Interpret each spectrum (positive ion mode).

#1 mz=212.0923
strong (>30%): 70.065 [C4H8N+ (loss of C6H6O4)] 81.034 [C5H5O+ (loss of C5H9NO3)] 98.061 [C5H8NO+ (loss of C5H6O3)]
medium (5-30%): 53.039 [C4H5+ (loss of C6H9NO4)] 55.055 [C4H7+ (loss of C6H7NO4)] 56.050 [C3H6N+ (loss of C7H8O4)] 56.965 68.050 [C4H6N+ (loss of C6H8O4)] 69.034 [C4H5O+ (loss of C6H9NO3)] 70.941 71.069 72.045 [C3H6NO+ (loss of C7H8O3)] 80.050 [C5H6N+ (loss of C5H8O4)] 82.066 [C5H8N+ (loss of C5H6O4)] 83.049 [C5H7O+ (loss of C5H7NO3)] 84.045 [C4H6NO+ (loss of C6H8O3)] 84.960 85.029 [C4H5O2+ (loss of C6H9NO2)] 94.065 [C6H8N+ (loss of C4H6O4)] 96.044 [C5H6NO+ (loss of C5H8O3)] 110.061 [C6H8NO+ (loss of C4H6O3)] 112.076 [C6H10NO+ (loss of C4H4O3)] 114.056 [C5H8NO2+ (loss of C5H6O2)] 124.076 [C7H10NO+ (loss of C3H4O3)] 124.992 126.056 [C6H8NO2+ (loss of C4H6O2)] 138.093 143.003 154.087 [C8H12NO2+ (loss of C2H2O2)] 166.087 [C9H12NO2+ (loss of CH2O2)] 184.099 184.200 194.082 [C10H12NO3+ (loss of H2O)] 212.094 [C10H14NO4+ (precursor)]
Call: Ion formula C10H14NO4+; adduct and structure open. (p = 0.99). tR 0.7 min.

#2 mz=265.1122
strong (>30%): 122.071 [C6H8N3+ (loss of C6H9NOS)]
medium (5-30%): 81.045 [C4H5N2+ (loss of C8H12N2OS)] 144.048 [C6H10NOS+ (loss of C6H7N3)]
Call: Ion formula C12H17N4OS+; adduct and structure open. Likely class: Diazines. (p = 1.00). tR 0.7 min.

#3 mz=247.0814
strong (>30%): 69.033 [C4H5O+ (loss of C6H10O6)] 97.028 [C5H5O2+ (loss of C5H10O5)] 247.079 [C10H15O7+ (precursor)]
medium (5-30%): 55.018 [C3H3O+ (loss of C7H12O6)] 55.054 [C4H7+ (loss of C6H8O7)] 57.033 [C3H5O+ (loss of C7H10O6)] 67.054 [C5H7+ (loss of C5H8O7)] 71.012 [C3H3O2+ (loss of C7H12O5)] 73.028 [C3H5O2+ (loss of C7H10O5)] 81.033 [C5H5O+ (loss of C5H10O6)] 83.049 [C5H7O+ (loss of C5H8O6)] 84.080 85.028 [C4H5O2+ (loss of C6H10O5)] 87.044 [C4H7O2+ (loss of C6H8O5)] 95.049 [C6H7O+ (loss of C4H8O6)] 99.044 [C5H7O2+ (loss of C5H8O5)] 111.044 [C6H7O2+ (loss of C4H8O5)] 115.038 127.039 [C6H7O3+ (loss of C4H8O4)] 139.039 [C7H7O3+ (loss of C3H8O4)]
weak (<5%): 61.028 71.049 79.054 101.023 103.039 109.028 [C6H5O2+ (loss of C4H10O5)] 123.044 130.086 151.039 169.049 173.042 214.926 229.068
Call: Ion C10H15O7+; neutral C10H14O7, RDBE 4; structure open. tR 0.9 min.

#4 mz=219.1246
strong (>30%): 81.045 [C4H5N2+ (loss of C7H10N2O)] 102.091 [C5H12NO+ (loss of C6H3N3)] 110.071 [C5H8N3+ (loss of C6H7NO)] 155.082 176.106 219.125 [C11H15N4O+ (precursor)]
medium (5-30%): 58.065 [C3H8N+ (loss of C8H7N3O)] 59.060 [C2H7N2+ (loss of C9H8N2O)] 69.045 [C3H5N2+ (loss of C8H10N2O)] 70.065 [C4H8N+ (loss of C7H7N3O)] 72.081 [C4H10N+ (loss of C7H5N3O)] 84.044 [C4H6NO+ (loss of C7H9N3)] 84.081 [C5H10N+ (loss of C6H5N3O)] 86.096 [C5H12N+ (loss of C6H3N3O)] 93.045 [C5H5N2+ (loss of C6H10N2O)] 99.055 [C4H7N2O+ (loss of C7H8N2)] 100.076 [C5H10NO+ (loss of C6H5N3)] 109.063 109.076 [C6H9N2+ (loss of C5H6N2O)] 110.060 [C6H8NO+ (loss of C5H7N3)] 119.060 [C7H7N2+ (loss of C4H8N2O)] 122.071 [C6H8N3+ (loss of C5H7NO)] 123.079 [C6H9N3+•] 127.087 [C6H11N2O+ (loss of C5H4N2)] 133.076 [C8H9N2+ (loss of C3H6N2O)] 134.071 [C7H8N3+ (loss of C4H7NO)] 136.087 [C7H10N3+ (loss of C4H5NO)] 148.097 149.082 [C7H9N4+ (loss of C4H6O)] 150.103 [C8H12N3+ (loss of C3H3NO)] 160.087 [C9H10N3+ (loss of C2H5NO)] 161.083 [C8H9N4+ (loss of C3H6O)] 175.098 [C9H11N4+ (loss of C2H4O)] 178.098 [C9H12N3O+ (loss of C2H3N)] 191.093 [C9H11N4O+ (loss of C2H4)] 202.098 [C11H12N3O+ (loss of NH3)]
Call: Ion formula probably C11H15N4O+. (p = 0.75). tR 0.9 min.

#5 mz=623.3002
strong (>30%): 86.060 [C4H8NO+] 89.107 [C4H13N2+] 131.081 [C5H11N2O2+] 159.076 [C6H11N2O3+] 247.177 272.089 [C11H10N7O2+] 334.209 [C13H28N5O5+] 465.232 623.302 [C23H43N8O12+ (precursor)]
medium (5-30%): 113.071 [C5H9N2O+] 114.055 [C5H8NO2+] 191.067 201.051 212.140 [C10H18N3O2+] 218.077 [C7H12N3O5+] 218.115 [C9H12N7+] 219.062 229.167 [C10H21N4O2+] 236.088 244.094 [C10H10N7O+] 246.108 [C9H16N3O5+] 290.097 331.124 341.112 349.135 359.121 377.133 [C15H23NO10+•] 447.221 475.218 535.204
weak (<5%): 78.982 84.043 96.087 103.875 394.159 401.218
Call: C23H43N8O12+; most likely C23H42N8O12 as [M+H]+. No structure assigned. Likely class: Carboxylic acids and derivatives. (p = 0.99). tR 1.0 min.
Structure candidates for C23H42N8O12 [M+H]+, most likely first: 18% Malleobactin X, NCCCCNC(=O)C(CCCN(O)C=O)NC(=O)C(CO)NC(=O)C(NC(=O)C(N)CCCN(O)C=O)C(O)C(=O)O | 15% Malleobactin B, NCCCCNC(=O)C(CCCN(O)C=O)NC(=O)C(CO)NC(=O)C(NC(=O)C(CCCNO)NC=O)C(O)C(=O)O | 67% something else

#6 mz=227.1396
strong (>30%): 68.049 [C4H6N+ (loss of C7H13NO3)] 70.065 [C4H8N+ (loss of C7H11NO3)] 84.044 [C4H6NO+ (loss of C7H13NO2)] 86.060 [C4H8NO+ (loss of C7H11NO2)] 86.096 [C5H12N+ (loss of C6H7NO3)]
medium (5-30%): 55.054 [C4H7+ (loss of C7H12N2O3)] 57.070 [C4H9+ (loss of C7H10N2O3)] 67.054 [C5H7+ (loss of C6H12N2O3)] 69.070 [C5H9+ (loss of C6H10N2O3)] 79.054 [C6H7+ (loss of C5H12N2O3)] 81.070 [C6H9+ (loss of C5H10N2O3)] 93.070 [C7H9+ (loss of C4H10N2O3)] 95.085 [C7H11+ (loss of C4H8N2O3)] 107.085 [C8H11+ (loss of C3H8N2O3)] 109.101 [C8H13+ (loss of C3H6N2O3)] 114.055 [C5H8NO2+ (loss of C6H11NO)] 116.070 [C5H10NO2+ (loss of C6H9NO)] 134.060 [C8H8NO+ (loss of C3H11NO2)] 138.087 149.107 [C9H13N2+ (loss of C2H6O3)] 152.070 [C8H10NO2+ (loss of C3H9NO)] 152.987 153.076 153.139 [C9H17N2+ (loss of C2H2O3)] 154.082 181.106 227.140 [C11H19N2O3+ (precursor)]
weak (<5%): 72.044 [C3H6NO+ (loss of C8H13NO2)] 91.054 [C7H7+ (loss of C4H12N2O3)] 105.070 114.091 [C6H12NO+ (loss of C5H7NO2)] 135.092 [C8H11N2+ (loss of C3H8O3)] 136.112 [C9H14N+ (loss of C2H5NO3)] 140.987 181.133 [C10H17N2O+ (loss of CH2O2)] 209.100
Call: C11H19N2O3+; most likely C11H18N2O3 as [M+H]+. No structure assigned. Likely class: Carboxylic acids and derivatives. (p = 0.92). tR 1.1 min.

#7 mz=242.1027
strong (>30%): 150.055 [C8H8NO2+ (loss of C3H8O3)]
medium (5-30%): 94.065 [C6H8N+ (loss of C5H8O5)] 122.060 [C7H8NO+ (loss of C4H8O4)] 168.066 [C8H10NO3+ (loss of C3H6O2)]
weak (<5%): 106.065 123.068 136.076 178.087
Call: C11H16NO5+; most likely C11H15NO5 as [M+H]+. No structure assigned. Likely class: Pyridines and derivatives. (p = 0.91). tR 1.1 min.

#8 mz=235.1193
strong (>30%): 70.065 [C4H8N+ (loss of C7H7N3O2)] 110.071 [C5H8N3+ (loss of C6H7NO2)]
medium (5-30%): 82.052 162.103 [C9H12N3+ (loss of C2H3NO2)] 235.119 [C11H15N4O2+ (precursor)]
weak (<5%): 83.060 [C4H7N2+ (loss of C7H8N2O2)] 121.040 [C6H5N2O+ (loss of C5H10N2O)] 166.061 [C7H8N3O2+ (loss of C4H7N)] 207.124 [C10H15N4O+ (loss of CO)]
Call: C11H14N4O2, seen as [M+H]+. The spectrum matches Cyclo(his-pro), C1(=O)C(Cc2cnc[nH]2)NC(=O)C2CCCN12 (MSI level 2). tR 1.1 min.

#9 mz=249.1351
strong (>30%): 174.103 [C10H12N3+ (loss of C2H5NO2)] 219.125 [C11H15N4O+ (loss of CH2O)] 249.135 [C12H17N4O2+ (precursor)]
medium (5-30%): 81.045 [C4H5N2+ (loss of C8H12N2O2)] 122.071 [C6H8N3+ (loss of C6H9NO2)] 123.079 [C6H9N3+•] 134.071 [C7H8N3+ (loss of C5H9NO2)] 137.082 [C6H9N4+ (loss of C6H8O2)] 148.087 [C8H10N3+ (loss of C4H7NO2)] 176.082 [C9H10N3O+ (loss of C3H7NO)] 178.098 [C9H12N3O+ (loss of C3H5NO)] 186.103 [C11H12N3+ (loss of CH5NO2)] 189.114 [C10H13N4+ (loss of C2H4O2)] 190.122 204.114 [C11H14N3O+ (loss of CH3NO)]
weak (<5%): 82.065 [C5H8N+ (loss of C7H9N3O2)] 83.049 84.081 85.065 [C5H9O+ (loss of C7H8N4O)] 96.056 [C4H6N3+ (loss of C8H11NO2)] 109.076 [C6H9N2+ (loss of C6H8N2O2)] 121.076 [C7H9N2+ (loss of C5H8N2O2)] 133.076 [C8H9N2+ (loss of C4H8N2O2)] 145.076 [C9H9N2+ (loss of C3H8N2O2)] 149.095 150.103 [C8H12N3+ (loss of C4H5NO2)] 160.087 [C9H10N3+ (loss of C3H7NO2)] 162.103 [C9H12N3+ (loss of C3H5NO2)] 163.087 171.079 173.095 175.098 176.105 191.129 [C10H15N4+ (loss of C2H2O2)] 203.129 [C11H15N4+ (loss of CH2O2)] 231.125 [C12H15N4O+ (loss of H2O)]
Call: Ion formula probably C12H17N4O2+. (p = 0.79). tR 1.1 min.

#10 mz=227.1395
strong (>30%): 68.049 [C4H6N+ (loss of C7H13NO3)] 86.060 [C4H8NO+ (loss of C7H11NO2)] 86.096 [C5H12N+ (loss of C6H7NO3)]
medium (5-30%): 55.054 [C4H7+ (loss of C7H12N2O3)] 57.070 [C4H9+ (loss of C7H10N2O3)] 67.054 [C5H7+ (loss of C6H12N2O3)] 69.070 [C5H9+ (loss of C6H10N2O3)] 70.065 [C4H8N+ (loss of C7H11NO3)] 72.937 79.054 [C6H7+ (loss of C5H12N2O3)] 81.070 [C6H9+ (loss of C5H10N2O3)] 84.081 [C5H10N+ (loss of C6H9NO3)] 90.948 93.070 [C7H9+ (loss of C4H10N2O3)] 95.085 [C7H11+ (loss of C4H8N2O3)] 100.112 [C6H14N+ (loss of C5H5NO3)] 107.086 [C8H11+ (loss of C3H8N2O3)] 109.101 [C8H13+ (loss of C3H6N2O3)] 114.055 [C5H8NO2+ (loss of C6H11NO)] 114.092 [C6H12NO+ (loss of C5H7NO2)] 132.958 136.112 [C9H14N+ (loss of C2H5NO3)] 140.987 152.987 153.139 [C9H17N2+ (loss of C2H2O3)] 227.140 [C11H19N2O3+ (precursor)]
weak (<5%): 55.018 72.045 [C3H6NO+ (loss of C8H13NO2)] 83.049 [C5H7O+ (loss of C6H12N2O2)] 83.086 91.054 [C7H7+ (loss of C4H12N2O3)] 97.065 [C6H9O+ (loss of C5H10N2O2)] 124.112 141.091 181.133 209.154
Call: C11H19N2O3+; most likely C11H18N2O3 as [M+H]+. No structure assigned. Likely class: Carboxylic acids and derivatives. (p = 0.94). tR 1.2 min.
Structure candidates for C11H18N2O3 [M+H]+, most likely first: 7% cyclo(L-Leu-L-4-Hyp), CC(C)CC1NC(=O)C2CC(O)CN2C1=O | 6% CC(C)CC1NC(=O)C2C(O)CCN2C1=O | 5% CCC(C)C1NC(=O)C2CC(O)CN2C1=O | 5% CCC(C)C1NC(=O)C2C(O)CCN2C1=O | 77% something else

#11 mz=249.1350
strong (>30%): 174.103 [C10H12N3+ (loss of C2H5NO2)] 219.124 [C11H15N4O+ (loss of CH2O)] 249.135 [C12H17N4O2+ (precursor)]
medium (5-30%): 81.045 [C4H5N2+ (loss of C8H12N2O2)] 122.071 [C6H8N3+ (loss of C6H9NO2)] 123.079 [C6H9N3+•] 134.071 [C7H8N3+ (loss of C5H9NO2)] 137.082 [C6H9N4+ (loss of C6H8O2)] 148.087 [C8H10N3+ (loss of C4H7NO2)] 176.082 [C9H10N3O+ (loss of C3H7NO)] 178.098 [C9H12N3O+ (loss of C3H5NO)] 186.103 [C11H12N3+ (loss of CH5NO2)] 189.114 [C10H13N4+ (loss of C2H4O2)] 190.121 [C10H14N4+•] 204.113 [C11H14N3O+ (loss of CH3NO)]
weak (<5%): 82.065 [C5H8N+ (loss of C7H9N3O2)] 83.049 84.081 85.065 [C5H9O+ (loss of C7H8N4O)] 96.056 [C4H6N3+ (loss of C8H11NO2)] 109.076 [C6H9N2+ (loss of C6H8N2O2)] 121.076 133.076 [C8H9N2+ (loss of C4H8N2O2)] 145.076 [C9H9N2+ (loss of C3H8N2O2)] 149.095 150.103 [C8H12N3+ (loss of C4H5NO2)] 160.087 [C9H10N3+ (loss of C3H7NO2)] 162.103 [C9H12N3+ (loss of C3H5NO2)] 171.079 173.095 175.098 [C9H11N4+ (loss of C3H6O2)] 176.105 191.129 [C10H15N4+ (loss of C2H2O2)] 203.129 [C11H15N4+ (loss of CH2O2)] 221.140 231.124 [C12H15N4O+ (loss of H2O)]
Call: Ion formula probably C12H17N4O2+. (p = 0.79). tR 1.2 min.

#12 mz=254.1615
strong (>30%): 70.065 [C4H8N+ (loss of C7H12N4O2)] 123.079 [C6H9N3+•] 167.118 [C9H15N2O+ (loss of C2H5N3O)] 194.129 [C10H16N3O+ (loss of CH4N2O)] 195.113 [C10H15N2O2+ (loss of CH5N3)] 254.161 [C11H20N5O2+ (precursor)]
medium (5-30%): 97.076 [C5H9N2+ (loss of C6H11N3O2)] 98.060 [C5H8NO+ (loss of C6H12N4O)] 110.071 [C5H8N3+ (loss of C6H12N2O2)] 125.071 [C6H9N2O+ (loss of C5H11N3O)] 166.134 [C9H16N3+ (loss of C2H4N2O2)]
weak (<5%): 111.075 112.087 [C5H10N3+ (loss of C6H10N2O2)] 122.096 137.082 220.109 237.135
Call: Ion formula C11H20N5O2+; adduct and structure open. (p = 1.00). tR 1.2 min.

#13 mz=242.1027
strong (>30%): 150.055 [C8H8NO2+ (loss of C3H8O3)] 168.066 [C8H10NO3+ (loss of C3H6O2)]
medium (5-30%): 94.065 [C6H8N+ (loss of C5H8O5)] 122.060 [C7H8NO+ (loss of C4H8O4)] 136.076 [C8H10NO+ (loss of C3H6O4)] 140.071 [C7H10NO2+ (loss of C4H6O3)] 182.081 [C9H12NO3+ (loss of C2H4O2)] 197.129 242.103 [C11H16NO5+ (precursor)]
weak (<5%): 57.033 57.070 [C4H9+ (loss of C7H7NO5)] 103.933 106.064 [C7H8N+ (loss of C4H8O5)] 110.060 124.075 130.908 138.115 152.071 164.071 235.069
Call: C11H16NO5+; most likely C11H15NO5 as [M+H]+. No structure assigned. Likely class: Pyridines and derivatives. (p = 0.90). tR 1.3 min.

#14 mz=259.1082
strong (>30%): 70.065 [C4H8N+ (loss of C10H7NO3)] 86.060 [C4H8NO+ (loss of C10H7NO2)] 120.081 [C8H10N+ (loss of C6H5NO3)] 136.076 [C8H10NO+ (loss of C6H5NO2)]
medium (5-30%): 68.049 [C4H6N+ (loss of C10H9NO3)] 81.045 [C4H5N2+ (loss of C10H10O3)] 98.060 [C5H8NO+ (loss of C9H7NO2)] 107.049 [C7H7O+ (loss of C7H8N2O2)] 110.060 [C6H8NO+ (loss of C8H7NO2)] 114.055 [C5H8NO2+ (loss of C9H7NO)] 122.071 123.079 149.023 [C8H5O3+ (loss of C6H10N2)] 154.074 155.082 [C7H11N2O2+ (loss of C7H4O)]
weak (<5%): 91.054 111.063 113.071 119.049 148.033 151.059 152.059 186.967 187.123
Call: Ion formula C14H15N2O3+; adduct and structure open. (p = 1.00). tR 1.4 min.

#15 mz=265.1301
strong (>30%): 122.071 [C6H8N3+ (loss of C6H9NO3)] 167.093 [C7H11N4O+ (loss of C5H6O2)]
medium (5-30%): 81.044 [C4H5N2+ (loss of C8H12N2O3)] 99.044 [C5H7O2+ (loss of C7H10N4O)] 110.071 [C5H8N3+ (loss of C7H9NO3)] 123.079 139.098 [C6H11N4+ (loss of C6H6O3)] 144.048 149.082 [C7H9N4+ (loss of C5H8O3)] 150.066 [C7H8N3O+ (loss of C5H9NO2)] 160.087 [C9H10N3+ (loss of C3H7NO3)] 164.106 174.103 [C10H12N3+ (loss of C2H5NO3)] 202.098 [C11H12N3O+ (loss of CH5NO2)] 237.135 [C11H17N4O2+ (loss of CO)] 247.120 [C12H15N4O2+ (loss of H2O)] 265.130 [C12H17N4O3+ (precursor)]
weak (<5%): 55.054 59.060 [C2H7N2+] 81.070 107.060 [C6H7N2+ (loss of C6H10N2O3)] 137.082 148.087 [C8H10N3+ (loss of C4H7NO3)] 184.087 [C11H10N3+ (loss of CH7NO3)] 207.124 219.125
Call: Ion formula probably C12H17N4O3+. (p = 0.83). tR 1.4 min.

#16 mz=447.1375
strong (>30%): 122.072 149.083 167.093 253.113 281.108
medium (5-30%): 71.072 72.081 [C4H10N+] 110.072 115.021 [C5H7OS+] 123.079 124.087 137.083 139.098 154.044 191.216 196.993 208.993 270.092 288.102 301.060 [C11H6FN8O2+ (loss of C7H14OS)] 314.089 315.096 429.126 [C18H18FN8O2S+ (loss of H2O)] 447.140 [C18H20FN8O3S+ (precursor)]
weak (<5%): 175.892
Call: C18H20FN8O3S+ fits the precursor and fragments; [M+H]+ of C18H19FN8O3S. Structure not assigned. tR 1.4 min.

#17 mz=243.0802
strong (>30%): 74.006 [C2H4NS+ (loss of C8H11NO3)] 92.016 [C2H6NOS+ (loss of C8H9NO2)] 97.039 [C4H5N2O+ (loss of C6H10O2S)] 163.087 [C9H11N2O+ (loss of CH4O2S)] 243.081 [C10H15N2O3S+ (precursor)]
medium (5-30%): 55.018 [C3H3O+ (loss of C7H12N2O2S)] 62.006 [CH4NS+ (loss of C9H11NO3)] 62.990 [CH3OS+ (loss of C9H12N2O2)] 79.054 [C6H7+ (loss of C4H8N2O3S)] 81.070 [C6H9+ (loss of C4H6N2O3S)] 84.081 [C5H10N+ (loss of C5H5NO3S)] 85.040 [C3H5N2O+ (loss of C7H10O2S)] 93.070 [C7H9+ (loss of C3H6N2O3S)] 95.085 [C7H11+ (loss of C3H4N2O3S)] 97.065 [C6H9O+ (loss of C4H6N2O2S)] 105.070 [C8H9+ (loss of C2H6N2O3S)] 108.081 [C7H10N+ (loss of C3H5NO3S)] 111.055 [C5H7N2O+ (loss of C5H8O2S)] 120.080 [C8H10N+ (loss of C2H5NO3S)] 121.065 [C8H9O+ (loss of C2H6N2O2S)] 122.096 [C8H12N+ (loss of C2H3NO3S)] 123.026 [C7H7S+ (loss of C3H8N2O3)] 133.065 [C9H9O+ (loss of CH6N2O2S)] 133.089 [C9H11N+•] 136.065 136.076 [C8H10NO+ (loss of C2H5NO2S)] 137.042 [C8H9S+ (loss of C2H6N2O3)] 138.092 [C8H12NO+ (loss of C2H3NO2S)] 150.092 [C9H12NO+ (loss of CH3NO2S)] 152.071 [C8H10NO2+ (loss of C2H5NOS)] 153.074 [C9H13S+ (loss of CH2N2O3)] 153.102 [C8H13N2O+ (loss of C2H2O2S)] 154.076 164.071 [C9H10NO2+ (loss of CH5NOS)] 172.087 182.064 [C9H12NOS+ (loss of CH3NO2)]
Call: Ion formula probably C10H15N2O3S+. (p = 0.75). tR 1.5 min.

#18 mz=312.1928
strong (>30%): 70.065 [C4H8N+] 213.124 [C10H17N2O3+ (loss of C5H9NO)]
medium (5-30%): 72.081 [C4H10N+] 86.060 98.060 [C5H8NO+] 114.055 116.070 [C5H10NO2+ (loss of C10H16N2O2)] 131.081 169.134 [C9H17N2O+ (loss of C6H9NO3)] 180.066
weak (<5%): 152.070 162.055 182.998 197.128 268.015
Call: [M+H]+ of C15H25N3O4. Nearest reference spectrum Val-pro-pro, CC(C)C(N)C(=O)N1CCCC1C(=O)N1CCCC1C(=O)O; the fit is partial, so an isomer is as likely. (Organic Polymers / Polypeptides). tR 1.6 min.

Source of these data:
Organism or sample type: Burkholderia
Instrument: Orbitrap ID-X
This injection: extract: butanol; medium: M9; method: Orbitrap ID-X LC-MS/MS
Project: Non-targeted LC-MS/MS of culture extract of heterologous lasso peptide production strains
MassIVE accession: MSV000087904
